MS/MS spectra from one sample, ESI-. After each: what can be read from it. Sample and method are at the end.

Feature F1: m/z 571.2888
571.2889 100 precursor
391.2255 5 C19H36O6P-
315.0479 4 C9H16O10P-
255.2330 34 C16H31O2-
241.0119 17 C6H10O8P-
152.9959 39 C3H6O5P-
96.9696 14 H2O4P-
78.9589 61 O3P-
Annotation?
lysophosphatidylinositol; LPI 16:0; C25H49O12P; [M-H]-. Branching and the place of the chain on the backbone are not determined.

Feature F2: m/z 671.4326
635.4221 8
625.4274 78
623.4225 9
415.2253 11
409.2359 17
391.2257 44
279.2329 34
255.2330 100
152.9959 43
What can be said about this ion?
No annotation.

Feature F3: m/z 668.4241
623.4187 1
622.4190 100 C32H56N5O7-
497.3716 5 C26H49N4O5-
410.2403 2
348.2651 2
341.2199 3
327.2036 8
309.1939 1
285.1937 1
228.1710 1
193.1345 1
172.1098 1
88.0404 2
Identity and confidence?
The ion is C33H58N5O9-. (p = 1.00).

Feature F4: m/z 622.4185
622.4187 100 precursor
497.3710 18 C26H49N4O5-
466.2667 2
422.2780 2
410.2407 6 C19H32N5O5-
367.2345 1
355.2349 4 C17H31N4O4-
348.2663 2
341.2195 69 C16H29N4O4-
323.2089 9 C16H27N4O3-
299.1728 3
285.1920 5
271.1416 1
267.1821 4
228.1717 9 C11H22N3O2-
211.1095 1
210.1613 6 C11H20N3O-
193.1346 9 C11H17N2O-
167.1191 2
159.0774 1
155.0826 1
154.0986 1
129.1032 1
129.0671 5 C5H9N2O2-
115.0878 1
112.0404 1
98.0248 2
88.0404 5 C3H6NO2-
72.0455 2
Annotation?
C32H56N5O7-; most likely C32H57N5O7 as [M-H]-. No structure assigned. (p = 0.96).

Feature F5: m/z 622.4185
622.4189 100 precursor
497.3712 5 C26H49N4O5-
428.2546 1
410.2408 3 C19H32N5O5-
371.2312 1 C17H31N4O5-
366.2785 2
348.2661 3 C20H34N3O2-
341.2196 5 C16H29N4O4-
327.2408 1 C16H31N4O3-
327.2035 11 C15H27N4O4-
323.2096 1 C16H27N4O3-
309.1931 2 C15H25N4O3-
285.1922 2
272.1620 1 C12H22N3O4-
267.2084 1 C15H27N2O2-
267.1809 2 C12H27O6-
228.1718 5 C11H22N3O2-
211.1449 1 C11H19N2O2-
210.1861 1 C13H24NO-
210.1613 2 C11H20N3O-
193.1349 3 C11H17N2O-
172.1092 3 C7H14N3O2-
159.0775 2 C6H11N2O3-
155.0829 1 C7H11N2O2-
154.0986 3 C7H12N3O-
153.1034 1 C8H13N2O-
141.0669 1 C6H9N2O2-
129.1035 1 C6H13N2O-
129.0670 1 C5H9N2O2-
115.0877 2 C5H11N2O-
115.0510 1 C4H7N2O2-
98.0247 2 C4H4NO2-
88.0403 7 C3H6NO2-
73.0405 1 C2H5N2O-
Annotation?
C32H56N5O7-; most likely C32H57N5O7 as [M-H]-. No structure assigned. (p = 1.00).

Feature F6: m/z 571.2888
571.2894 100 precursor
255.2331 37 C16H31O2-
241.0119 17 C6H10O8P-
152.9958 43 C3H6O5P-
96.9696 13 H2O4P-
78.9589 66 O3P-
What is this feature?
Fragments are those of a lysophosphatidylinositol. Mass fits LPI 16:0, C25H49O12P, as [M-H]-.

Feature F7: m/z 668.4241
622.4186 100 C32H56N5O7-
497.3723 13
410.2390 6 C18H36NO9-
348.2661 2
341.2195 7 C16H29N4O4-
327.2439 1
327.2042 18 C15H27N4O4-
309.1923 1
285.1939 4
281.1954 2
267.1819 8
228.1950 2
228.1716 22 C11H22N3O2-
211.1466 1
210.1611 18 C11H20N3O-
193.1349 10 C11H17N2O-
183.1498 2
183.1150 1
172.1094 4 C7H14N3O2-
159.0774 4 C6H11N2O3-
155.0827 3
154.0988 11 C7H12N3O-
153.1038 2
141.0666 1
139.0875 2
137.0712 2
129.1035 5 C6H13N2O-
129.0671 2
125.0716 2
115.0878 13 C5H11N2O-
115.0513 4 C4H7N2O2-
98.0247 3
97.0404 2
88.0403 28 C3H6NO2-
73.0405 5 C2H5N2O-
58.0296 2
Identity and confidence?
The ion is C33H58N5O9-. (p = 0.99).

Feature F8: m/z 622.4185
622.4212 100 precursor
341.2193 12 C16H29N4O4-
327.2038 19 C15H27N4O4-
88.0404 9 C3H6NO2-
Best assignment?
C32H56N5O7-; most likely C32H57N5O7 as [M-H]-. No structure assigned. (p = 0.98).

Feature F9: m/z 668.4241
622.4192 100 C32H56N5O7-
497.3714 6 C26H49N4O5-
428.2528 1
410.2411 2
366.2726 1
348.2664 3
341.2197 3
327.2036 13
309.1935 2
285.1941 2
228.1720 3
209.2410 3
193.1343 3
172.1094 2
159.0776 2
154.0985 1
115.0510 1
88.0402 5 C3H6NO2-
Annotation?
The ion is C33H58N5O9-. (p = 1.00).

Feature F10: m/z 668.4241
622.4186 100 C32H56N5O7-
497.3726 5
410.2421 2
366.2784 1
348.2674 3
341.2195 2
327.2034 9
309.1937 2
285.1939 2
267.1830 1
228.1712 2
209.1755 2
193.1346 2
172.1095 1
159.0778 1
88.0404 3
Which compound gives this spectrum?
The ion is C33H58N5O9-. (p = 1.00).

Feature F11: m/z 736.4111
736.4119 12 precursor
622.4186 3
112.9857 100 C2H2NaO4-
68.9955 28 CH2NaO2-
What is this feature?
The ion is C34H59N5NaO11-. This ion alone may not settle the call. (p = 0.95).

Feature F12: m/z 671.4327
625.4277 68 C30H60F2N4O5P-
415.2256 12
409.2359 17
391.2258 47
279.2331 35 C18H31O2-
255.2332 100 C16H31O2-
152.9959 45
What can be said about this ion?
Level 4: C31H62F2N4O7P-.

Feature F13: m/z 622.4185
622.4189 97 precursor
497.3710 23 C26H49N4O5-
466.2673 3
422.2778 2
410.2407 7 C19H32N5O5-
367.2350 2
366.2785 1
355.2351 1
348.2655 3
341.2196 100 C16H29N4O4-
323.2091 13 C16H27N4O3-
299.1730 4
285.1929 8 C13H25N4O3-
271.1409 1
267.1825 7 C13H23N4O2-
250.1565 1
228.1718 15 C11H22N3O2-
211.1445 1
211.1095 2
210.1614 9 C11H20N3O-
210.1275 1
193.1347 14 C11H17N2O-
172.1095 1
167.1190 4
159.0776 2
155.0826 2
154.0985 1
139.0875 1
129.1035 2
129.0669 9 C5H9N2O2-
115.0876 2
112.0404 3
98.0248 2
88.0403 7 C3H6NO2-
72.0452 3
Best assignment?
C32H56N5O7-; most likely C32H57N5O7 as [M-H]-. No structure assigned. (p = 0.96).

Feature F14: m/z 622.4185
622.4185 100 precursor
497.3711 6 C26H49N4O5-
410.2406 6 C19H32N5O5-
366.2755 4 C20H36N3O3-
348.2647 3
341.2192 17 C16H29N4O4-
327.2036 32 C15H27N4O4-
285.1924 3 C13H25N4O3-
267.1818 9 C12H27O6-
228.1714 26 C11H22N3O2-
211.1453 4 C11H19N2O2-
210.1860 3 C13H24NO-
210.1614 24 C11H20N3O-
193.1344 13 C11H17N2O-
183.1501 3 C10H19N2O-
172.1091 7 C7H14N3O2-
159.0774 8 C6H11N2O3-
155.0822 4 C7H11N2O2-
154.0984 16 C7H12N3O-
153.1033 2 C8H13N2O-
141.0668 3 C6H9N2O2-
139.0875 4 C7H11N2O-
137.0721 3 C7H9N2O-
129.1032 10 C6H13N2O-
129.0669 2 C5H9N2O2-
125.0719 3 C6H9N2O-
115.0876 24 C5H11N2O-
115.0513 5 C4H7N2O2-
98.0610 2
98.0247 6 C4H4NO2-
97.0405 2
88.0403 49 C3H6NO2-
87.0560 2 C3H7N2O-
73.0405 9 C2H5N2O-
72.0451 2
58.0296 3 C2H4NO-
Which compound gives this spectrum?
C32H56N5O7-; most likely C32H57N5O7 as [M-H]-. No structure assigned. (p = 0.98).

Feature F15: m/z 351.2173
351.2182 100 precursor
307.2282 17 C19H31O3-
289.2177 8 C19H29O2-
261.2226 16 C18H29O-
Best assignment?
C20H31O5-; most likely C20H32O5 as [M-H]-. No structure assigned. (p = 0.97).

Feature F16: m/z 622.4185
622.4194 100 precursor
497.3716 6 C26H49N4O5-
348.2656 4 C20H34N3O2-
341.2196 7 C16H29N4O4-
327.2036 15 C15H27N4O4-
228.1715 4 C11H22N3O2-
88.0404 7 C3H6NO2-
Identity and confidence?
C32H56N5O7-; most likely C32H57N5O7 as [M-H]-. No structure assigned. Likely class: Peptidomimetics. (p = 0.94).

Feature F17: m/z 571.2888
571.2893 100 precursor
255.2332 38 C16H31O2-
241.0120 16 C6H10O8P-
152.9960 53 C3H6O5P-
96.9697 12 H2O4P-
78.9590 61 O3P-
Best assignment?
Lipid: LPI 16:0 (C25H49O12P, [M-H]-).

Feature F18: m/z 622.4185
622.4192 100 precursor
497.3719 5 C26H49N4O5-
479.3608 1
428.2505 1 C19H34N5O6-
410.2412 3 C19H32N5O5-
366.2768 2 C20H36N3O3-
348.2657 2 C20H34N3O2-
341.2195 7 C16H29N4O4-
327.2038 16 C15H27N4O4-
323.2091 1
309.1937 1 C15H25N4O3-
285.1935 2 C13H25N4O3-
267.2101 1
267.1823 1
257.1257 1 C10H17N4O4-
228.1719 3 C11H22N3O2-
210.1614 1 C11H20N3O-
193.1347 2 C11H17N2O-
172.1091 2 C7H14N3O2-
159.0774 2 C6H11N2O3-
155.0825 1
154.0985 2 C7H12N3O-
115.0880 1 C5H11N2O-
115.0516 1 C4H7N2O2-
98.0248 1 C4H4NO2-
88.0403 4 C3H6NO2-
Which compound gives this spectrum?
C32H56N5O7-; most likely C32H57N5O7 as [M-H]-. No structure assigned. Likely class: Peptidomimetics. (p = 1.00).
